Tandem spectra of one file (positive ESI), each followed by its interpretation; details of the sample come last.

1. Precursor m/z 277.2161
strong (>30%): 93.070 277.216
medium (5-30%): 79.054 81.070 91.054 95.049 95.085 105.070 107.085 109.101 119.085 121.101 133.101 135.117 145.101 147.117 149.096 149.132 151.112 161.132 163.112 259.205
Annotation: Ion formula C18H29O2+; adduct and structure open. Eluted at 4.1 min.
Annotated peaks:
79.054 C6H7+
81.070 C6H9+
91.054 C7H7+
93.070 C7H9+
95.049 C6H7O+
95.085 C7H11+
105.070 C8H9+
107.085 C8H11+
109.101 C8H13+
119.085 C9H11+
133.101 C10H13+
135.117 C10H15+
145.101 C11H13+
147.117 C11H15+
149.096 C10H13O+
149.132 C11H17+
151.112 C10H15O+
161.132 C12H17+
163.112 C11H15O+
259.205 C18H27O+ (H2O lost)
277.216 C18H29O2+ precursor

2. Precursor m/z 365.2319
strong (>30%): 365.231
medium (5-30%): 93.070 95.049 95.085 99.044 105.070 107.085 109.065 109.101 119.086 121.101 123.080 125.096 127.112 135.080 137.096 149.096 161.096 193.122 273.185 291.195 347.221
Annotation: Ion formula C21H33O5+; adduct and structure open. Eluted at 4.2 min.
Annotated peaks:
93.070 C7H9+
95.049 C6H7O+
95.085 C7H11+
99.044 C5H7O2+
105.070 C8H9+
107.085 C8H11+
109.065 C7H9O+
109.101 C8H13+
119.086 C9H11+
127.112 C8H15O+
137.096 C9H13O+
149.096 C10H13O+
161.096 C11H13O+
193.122 C12H17O2+
273.185 C18H25O2+ (C3H8O3 lost)
291.195 C18H27O3+ (C3H6O2 lost)
347.221 C21H31O4+ (H2O lost)
365.231 C21H33O5+ precursor

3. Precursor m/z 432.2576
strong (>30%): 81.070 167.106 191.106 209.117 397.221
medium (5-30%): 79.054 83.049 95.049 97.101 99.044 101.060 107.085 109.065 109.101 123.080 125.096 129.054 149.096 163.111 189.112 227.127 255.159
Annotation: C21H38NO8+; most likely C21H34O8 as [M+NH4]+. No structure assigned. Eluted at 4.2 min.
Annotated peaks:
79.054 C6H7+
81.070 C6H9+
83.049 C5H7O+
95.049 C6H7O+
97.101 C7H13+
99.044 C5H7O2+
101.060 C5H9O2+
107.085 C8H11+
109.065 C7H9O+
109.101 C8H13+
129.054 C6H9O3+
149.096 C10H13O+
163.111 C11H15O+
167.106 C10H15O2+
189.112 C9H17O4+
191.106 C12H15O2+
209.117 C12H17O3+
227.127 C12H19O4+
255.159 C14H23O4+
397.221 C21H33O7+ (H2O + NH3 lost)

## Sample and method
Species named by the depositors: Homo sapiens
Mass spectrometer: Q Exactive
Preparation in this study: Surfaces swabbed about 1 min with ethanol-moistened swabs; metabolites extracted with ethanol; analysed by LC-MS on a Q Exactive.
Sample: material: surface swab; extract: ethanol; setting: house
Title: Homechem LCMS data
MassIVE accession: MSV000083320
